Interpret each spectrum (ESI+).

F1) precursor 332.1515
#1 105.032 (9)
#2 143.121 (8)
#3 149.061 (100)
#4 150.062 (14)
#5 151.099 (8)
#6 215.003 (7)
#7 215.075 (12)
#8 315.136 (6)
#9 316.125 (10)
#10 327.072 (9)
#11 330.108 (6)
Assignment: Diethylene glycol dibenzoate, O=C(OCCOCCOC(=O)c1ccccc1)c1ccccc1; C18H18O5, [M+NH4]+. No standard was run. Likely class: Benzene and substituted derivatives. Observed at 84 s.
Assigned peaks: 105.032: C7H5O+ benzoyl; 149.061: C9H9O2+ (piece *CCOC(=O)c1ccccc1)
Possible structures for C18H18O5 [M+NH4]+ (probability): Diethylene glycol dibenzoate, O=C(OCCOCCOC(=O)c1ccccc1)c1ccccc1 0.93; none of these 0.07

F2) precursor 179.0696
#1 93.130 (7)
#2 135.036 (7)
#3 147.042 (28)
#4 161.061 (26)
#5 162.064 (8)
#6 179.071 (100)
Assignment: Likely formula C10H10O3 ([M+H]+, ion C10H11O3+). Observed at 180 s.
Assigned peaks: 147.042: C9H7O2+; 161.061: C10H9O2+; 179.071: C10H11O3+ precursor
Possible structures for C10H10O3 [M+H]+ (probability): Coniferyl aldehyde, COc1cc(C=CC=O)ccc1O 0.27; 3-(2-hydroxy-3-methoxyphenyl)prop-2-enal, COc1cccc(C=CC=O)c1O 0.04; Methyl 4-hydroxycinnamate, COC(=O)C=Cc1ccc(O)cc1 0.03; none of these 0.66

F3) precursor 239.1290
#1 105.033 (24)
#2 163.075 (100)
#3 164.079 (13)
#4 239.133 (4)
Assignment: Likely formula C13H18O4 ([M+H]+, ion C13H19O4+). Likely class: Benzene and substituted derivatives. Observed at 234 s.
Assigned peaks: 105.033: C7H5O+; 163.075: C10H11O2+
Possible structures for C13H18O4 [M+H]+ (probability): 1-(2-hydroxypropoxy)propan-2-yl benzoate, CC(O)COCC(C)OC(=O)c1ccccc1 0.30; 3-(3-hydroxypropoxy)propyl benzoate, O=C(OCCCOCCCO)c1ccccc1 0.12; 2-(2-hydroxypropoxy)propyl benzoate, CC(O)COC(C)COC(=O)c1ccccc1 0.06; 1-(1-hydroxypropan-2-yloxy)propan-2-yl benzoate, CC(CO)OCC(C)OC(=O)c1ccccc1 0.06; 2-(1-hydroxypropan-2-yloxy)propyl benzoate, CC(CO)OC(C)COC(=O)c1ccccc1 0.03; none of these 0.43

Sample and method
Source given for the study: environmental samples
MS platform: maXis
Study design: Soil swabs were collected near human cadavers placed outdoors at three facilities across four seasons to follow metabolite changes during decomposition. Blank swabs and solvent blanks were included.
Setting: temperate forest facility
Material: soil swab near human cadaver
Method: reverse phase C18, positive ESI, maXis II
Treatment: cadaver decomposition
Title: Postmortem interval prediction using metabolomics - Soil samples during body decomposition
